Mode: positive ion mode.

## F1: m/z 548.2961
548.2961 33 C24H48NNaO9P+ precursor
462.2671 8
461.2639 100 C21H43NaO7P+ loss of C3H5NO2
444.2572 7
443.2539 39 C21H41NaO6P+
342.3095 9
341.3054 84 C21H41O3+
207.9984 97 C3H8NNaO6P+
195.0031 28 C3H9NaO6P+
189.9877 8 C3H6NNaO5P+
176.9930 15 C3H7NaO5P+
120.9662 59
110.0216 10 C3H5NNaO2+
95.0857 10 C7H11+
85.1015 9 C6H13+
81.0701 7 C6H9+
71.0859 16 C5H11+
57.0704 20 C4H9+
Assignment: Lipid LPS 18:0 (C24H48NO9P, [M+Na]+); chains and positions are not fixed. Observed at 13.8 min.

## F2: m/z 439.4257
327.3370 17 C20H43N2O+
311.3129 5
310.3096 75 C20H40NO+
309.3263 21 C20H41N2+
282.2789 11 C18H36NO+
184.1704 7 C11H22NO+
173.1648 28 C9H21N2O+
156.1385 100 C9H18NO+
155.1547 21 C9H19N2+
Assignment: C27H55N2O2+; most likely C27H54N2O2 as [M+H]+. No structure assigned. Observed at 3.1 min.

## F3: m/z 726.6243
551.5052 11 C35H67O4+
454.3607 7
453.3595 77 C27H49O5+
397.6674 6
332.3928 6
109.1012 9 C8H13+
97.1010 6 C7H13+
95.9877 5
95.0856 100 C7H11+
85.1013 9 C6H13+
83.0857 8 C6H11+
81.0701 12 C6H9+
71.0859 21 C5H11+
69.0700 6 C5H9+
67.0546 11 C5H7+
57.0704 28 C4H9+
Assignment: Best ion formula, uncertain: C43H84NO7+. Observed at 11.3 min.

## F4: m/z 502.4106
467.3726 47 C28H51O5+ loss of H2O + NH3
314.2770 6
313.2737 100 C19H37O3+
229.1439 91 C12H21O4+
173.1175 28 C9H17O3+
171.0144 20
155.1069 17 C9H15O2+
119.0862 7 C9H11+
109.1014 87 C8H13+
97.1012 10 C7H13+
95.0857 25 C7H11+
85.1014 15 C6H13+
83.0858 16 C6H11+
81.0702 24 C6H9+
71.0860 22 C5H11+
69.0704 13 C5H9+
67.0546 47 C5H7+
57.0704 19 C4H9+
Assignment: Best ion formula, uncertain: C28H56NO6+. Observed at 2.9 min.

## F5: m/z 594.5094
293.1743 19 C17H25O4+
238.1159 6
237.1123 95 C13H17O4+
210.1208 6
209.1175 100 C12H17O3+
191.1068 7 C12H15O2+
181.0496 10 C9H9O4+
153.0548 7 C8H9O3+
Assignment: Ion C36H68NO5+; neutral C36H64O5, RDBE 5; structure open. Observed at 3.9 min.

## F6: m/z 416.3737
416.3756 22 C24H50NO4+ precursor
297.2787 100 C19H37O2+
283.2634 53 C18H35O2+
74.0203 5
73.0288 6 C3H5O2+
57.9099 6
Assignment: Composition C24H50NO4+; not identified further. Observed at 5.7 min.

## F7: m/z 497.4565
409.9777 6
359.4165 6
236.1356 6
214.1365 5
147.0647 12 C6H11O4+
129.0548 26 C6H9O3+
111.0440 27 C6H7O2+
101.0599 29 C5H9O2+
99.1176 7 C7H15+
97.0999 5
85.1013 59 C6H13+
71.0859 87 C5H11+
57.0704 100 C4H9+
Assignment: Composition C31H61O4+; not identified further. Class: Fatty Acyls. Observed at 3.9 min.

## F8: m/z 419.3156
149.0235 47 C8H5O3+
85.1013 52 C6H13+
71.0859 100 C5H11+
57.0704 48 C4H9+
Assignment: Composition C26H43O4+; not identified further. Class: Benzene and substituted derivatives. Observed at 3.0 min.

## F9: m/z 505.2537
505.2546 40 C22H43NaO9P+ precursor
461.2653 6 C21H43NaO7P+ loss of CO2
368.9523 14
311.2592 32 C19H35O3+
235.9639 12
195.0031 100 C3H9NaO6P+
176.9926 35 C3H7NaO5P+
97.1017 5 C7H13+
95.0855 6 C7H11+
88.0396 5
83.0857 12 C6H11+
81.0702 8 C6H9+
Assignment: C22H43NaO9P+; most likely C22H43O9P as [M+Na]+. No structure assigned. Class: Glycerophospholipids. Observed at 5.8 min.

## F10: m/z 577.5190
577.5214 63 C37H69O4+ precursor
325.0775 23
293.2106 33 C18H29O3+
255.0004 20
254.9632 38
135.1171 30 C10H15+
121.1019 26 C9H13+
109.1014 58 C8H13+
97.1014 41 C7H13+
95.0856 100 C7H11+
85.1013 44 C6H13+
83.0858 62 C6H11+
81.0702 93 C6H9+
71.0860 79 C5H11+
69.0703 53 C5H9+
67.0547 48 C5H7+
57.0705 82 C4H9+
55.0548 28 C4H7+
Assignment: Composition C37H69O4+; not identified further. Class: Glycerolipids. Observed at 2.9 min.

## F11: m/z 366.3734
366.3741 97 C24H48NO+ precursor
343.1549 5
284.2947 100 C18H38NO+ loss of C6H10
215.0964 5
95.0848 4 C7H11+
Assignment: Composition C24H48NO+; not identified further. Observed at 3.2 min.
Chance of each structure for C24H47NO [M+H]+: N-cyclohexyloctadecanamide, CCCCCCCCCCCCCCCCCC(=O)NC1CCCCC1, p=17%; N-cyclohexyl-7-ethyl-2-pentylundecanamide, CCCCCC(CCCCC(CC)CCCC)C(=O)NC1CCCCC1, p=5%; N-(3-ethylcyclobutyl)octadecanamide, CCCCCCCCCCCCCCCCCC(=O)NC1CC(CC)C1, p=4%; not listed, p=74%

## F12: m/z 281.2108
271.9203 15
267.9997 14
267.0000 51
221.9222 12
155.0712 23 C8H11O3+
133.0571 13
118.0252 13
109.0644 22 C7H9O+
95.0856 13 C7H11+
85.1013 15 C6H13+
83.8762 11
81.0702 100 C6H9+
73.0471 19
71.0860 54 C5H11+
69.0703 12 C5H9+
57.0705 62 C4H9+
Assignment: Composition C17H29O3+; not identified further. Observed at 3.4 min.

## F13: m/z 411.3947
411.3966 12 C25H51N2O2+ precursor
310.3088 29
309.3258 33 C20H41N2+
145.1336 33 C7H17N2O+
128.1071 100 C7H14NO+
127.1230 10 C7H15N2+
57.0704 12 C4H9+
Assignment: C25H51N2O2+; most likely C25H50N2O2 as [M+H]+. No structure assigned. Class: Fatty Acyls. Observed at 3.0 min.

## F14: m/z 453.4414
453.4405 5 C28H57N2O2+ precursor
327.3381 18 C20H43N2O+
311.3129 6
310.3099 92 C20H40NO+
309.3257 25 C20H41N2+
282.2787 18 C18H36NO+
198.1855 23 C12H24NO+
187.1810 29 C10H23N2O+
170.1542 100 C10H20NO+
169.1703 26 C10H21N2+
57.0703 14 C4H9+
Assignment: C28H57N2O2+; most likely C28H56N2O2 as [M+H]+. No structure assigned. Observed at 3.3 min.
Chance of each structure for C28H56N2O2 [M+H]+: N-[2-(octanoylamino)ethyl]octadecanamide, CCCCCCCCCCCCCCCCCC(=O)NCCNC(=O)CCCCCCC, p=48%; CCCCCCCCCCCCCCCC(=O)NCCNC(=O)CCCCCCCCC (in silico), p=3%; not listed, p=49%

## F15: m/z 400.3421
400.3426 40 C23H46NO4+ precursor
341.2695 7 C20H37O4+ loss of C3H9N
85.0286 100 C4H5O2+
60.0812 11 C3H10N+
Assignment: acylcarnitine; CAR 16:0; C23H45NO4; [M+H]+. Observed at 3.9 min.

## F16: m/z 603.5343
603.5366 38 C39H71O4+ precursor
293.2110 71 C18H29O3+
135.1168 43 C10H15+
123.1169 14 C9H15+
121.1013 41 C9H13+
109.1014 45 C8H13+
99.0806 11 C6H11O+
97.1014 43 C7H13+
95.0856 100 C7H11+
93.0700 32 C7H9+
83.0857 40 C6H11+
81.0701 86 C6H9+
79.0545 14 C6H7+
71.0859 33 C5H11+
69.0703 71 C5H9+
67.0546 42 C5H7+
57.0705 30 C4H9+
55.0548 45 C4H7+
Assignment: C39H71O4+; most likely C39H72O5 as [M+H-H2O]+. No structure assigned. Class: Glycerolipids. Observed at 3.2 min.

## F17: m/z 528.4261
493.3896 33 C30H53O5+ loss of H2O + NH3
340.2932 11
339.2901 78 C21H39O3+
229.1438 100 C12H21O4+
173.1174 30 C9H17O3+
155.1068 18 C9H15O2+
135.1168 8 C10H15+
121.1016 9 C9H13+
119.0857 7 C9H11+
109.1013 85 C8H13+
107.0856 7 C8H11+
97.1013 12 C7H13+
95.0857 20 C7H11+
83.0858 18 C6H11+
81.0702 15 C6H9+
69.0702 13 C5H9+
67.0547 39 C5H7+
57.0704 7 C4H9+
Assignment: C30H58NO6+; most likely C30H54O6 as [M+NH4]+. No structure assigned. Class: Glycerolipids. Observed at 2.9 min.

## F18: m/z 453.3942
401.1726 6
373.2056 6
183.1025 18 C10H15O3+
109.1013 5 C8H13+
99.0442 38 C5H7O2+
95.0856 8 C7H11+
57.0704 100 C4H9+
Assignment: Best ion formula, uncertain: C28H53O4+. Observed at 3.6 min.

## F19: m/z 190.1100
190.1094 100 C9H12N5+ precursor
174.1028 3
173.1072 2
173.0821 17 C9H9N4+ loss of NH3
173.0698 2
172.0875 8
163.0979 2 C8H11N4+ loss of HCN
162.1028 2
150.1031 3 C8H12N3+ loss of CN2
149.1080 3
149.0822 19 C7H9N4+ loss of C2H3N
149.0716 3
148.0872 16 C8H10N3+ loss of CH2N2
133.0761 7 C8H9N2+ loss of CH3N3
132.0555 3 C7H6N3+ loss of C2H6N2
122.0712 3 C6H8N3+ loss of C3H4N2
108.0559 12 C5H6N3+ loss of C4H6N2
107.0606 4 C6H7N2+ loss of C3H5N3
Assignment: Composition C9H12N5+; not identified further. Observed at 13.9 min.

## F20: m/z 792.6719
603.5335 18 C39H71O4+
494.3918 13
493.3893 100 C30H53O5+
265.2536 10 C18H33O+
173.1177 15 C9H17O3+
155.1069 8 C9H15O2+
135.1170 14 C10H15+
121.1012 12 C9H13+
111.1170 8 C8H15+
109.1013 70 C8H13+
97.1012 14 C7H13+
95.0856 30 C7H11+
93.0700 11 C7H9+
83.0858 23 C6H11+
81.0701 24 C6H9+
69.0703 21 C5H9+
67.0547 51 C5H7+
55.0549 10 C4H7+
Assignment: Best ion formula, uncertain: C48H90NO7+. Observed at 11.8 min.

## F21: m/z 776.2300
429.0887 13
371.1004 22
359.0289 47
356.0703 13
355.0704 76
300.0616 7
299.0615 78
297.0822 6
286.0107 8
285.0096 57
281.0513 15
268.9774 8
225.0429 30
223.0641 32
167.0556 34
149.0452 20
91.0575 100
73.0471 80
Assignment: No confident match or formula. Observed at 3.1 min.

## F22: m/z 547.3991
305.1390 91 C17H21O5+
193.0137 100 C9H5O5+
121.9770 6
113.1324 8 C8H17+
71.0860 40 C5H11+
57.0705 30 C4H9+
51.9529 4
50.0592 4
Assignment: Composition C33H55O6+; not identified further. Class: Benzene and substituted derivatives. Observed at 11.7 min.

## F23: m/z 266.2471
266.2481 100 C17H32NO+ precursor
135.1171 7 C10H15+
126.0914 21 C7H12NO+
121.1013 6 C9H13+
109.1011 10 C8H13+
97.1012 4 C7H13+
95.0857 28 C7H11+
83.0860 8 C6H11+
81.0705 18 C6H9+
79.0544 5 C6H7+
69.0964 4
69.0704 6 C5H9+
57.0705 11 C4H9+
55.0550 4 C4H7+
52.0690 4
Assignment: Composition C17H32NO+; not identified further. Observed at 10.6 min.

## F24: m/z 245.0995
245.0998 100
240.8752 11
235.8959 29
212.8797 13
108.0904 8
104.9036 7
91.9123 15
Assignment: Unassigned. Observed at 12.9 min.

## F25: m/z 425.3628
265.1685 7
155.0705 32 C8H11O3+
132.1018 5
127.0754 6 C7H11O2+
117.8696 5
109.0650 10 C7H9O+
95.0861 7
85.1013 65 C6H13+
81.0699 19 C6H9+
71.0859 100 C5H11+
59.0849 5
57.0704 56 C4H9+
Assignment: Neutral formula C26H48O4 ([M+H]+); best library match DINCH, SMILES CC(C)CCCCCCOC(=O)C1CCCCC1C(=O)OCCCCCCC(C)C. Observed at 3.3 min.

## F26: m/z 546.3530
546.3547 5 C26H54NNaO7P+ precursor
488.2835 4
487.2799 28 C23H45NaO7P+ loss of C3H9N
341.3057 7 C21H41O3+
146.9818 22 C2H5NaO4P+
104.1071 100 C5H14NO+
86.0966 17 C5H12N+
Assignment: Composition C26H54NNaO7P+; not identified further. Class: Glycerophospholipids. Observed at 5.8 min.

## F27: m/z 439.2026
439.2042 23 C26H32O4P+ precursor
383.1405 36 C22H24O4P+ loss of C4H8
328.0812 12
327.0782 100 C18H16O4P+
57.0704 29 C4H9+
Assignment: C26H32O4P+; most likely C26H31O4P as [M+H]+. No structure assigned. Observed at 4.1 min.
Chance of each structure for C26H31O4P [M+H]+: bis(4-tert-butylphenyl) phenyl phosphate, CC(C)(C)c1ccc(OP(=O)(Oc2ccccc2)Oc2ccc(C(C)(C)C)cc2)cc1, p=16%; bis(2-tert-butylphenyl) phenyl phosphate, CC(C)(C)c1ccccc1OP(=O)(Oc1ccccc1)Oc1ccccc1C(C)(C)C, p=15%; (2,4-ditert-butylphenyl) diphenyl phosphate, CC(C)(C)c1ccc(OP(=O)(Oc2ccccc2)Oc2ccccc2)c(C(C)(C)C)c1, p=5%; bis(3-tert-butylphenyl) phenyl phosphate, CC(C)(C)c1cccc(OP(=O)(Oc2ccccc2)Oc2cccc(C(C)(C)C)c2)c1, p=3%; not listed, p=61%

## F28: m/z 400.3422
400.3428 44 C23H46NO4+ precursor
341.2690 4 C20H37O4+ loss of C3H9N
283.2638 43 C18H35O2+
85.0286 100 C4H5O2+
60.0813 7 C3H10N+
Assignment: Level 3: CAR 16:0 | C23H45NO4 | [M+H]+. Observed at 4.9 min.

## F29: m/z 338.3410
338.3416 100 C22H44NO+ precursor
296.3316 17 C20H42N+ loss of C2H2O
247.1905 8
99.8623 8
98.9729 6
97.1015 12 C7H13+
83.0857 11 C6H11+
71.0860 9 C5H11+
69.0703 16 C5H9+
60.0450 9 C2H6NO+
57.0704 10 C4H9+
50.9128 5
Assignment: Composition C22H44NO+; not identified further. Observed at 5.4 min.

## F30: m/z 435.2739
306.1420 7
305.1382 79 C17H21O5+
194.0162 5
193.0134 100 C9H5O5+
113.1326 7 C8H17+
71.0859 16 C5H11+
57.0704 11 C4H9+
Assignment: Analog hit: Dioctyl Phthalate | CCCCCCCCOC(=O)c1ccccc1C(=O)OCCCCCCCC | [M+H]+ | delta +43.9898 | +CO2. So [M+H]+ of C25H38O6. The formula is firmer than the structure. Observed at 3.7 min.

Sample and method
Instrument: Q Exactive
This injection: run type: blank
Title: ABX 3D Mouse Plates 22-28
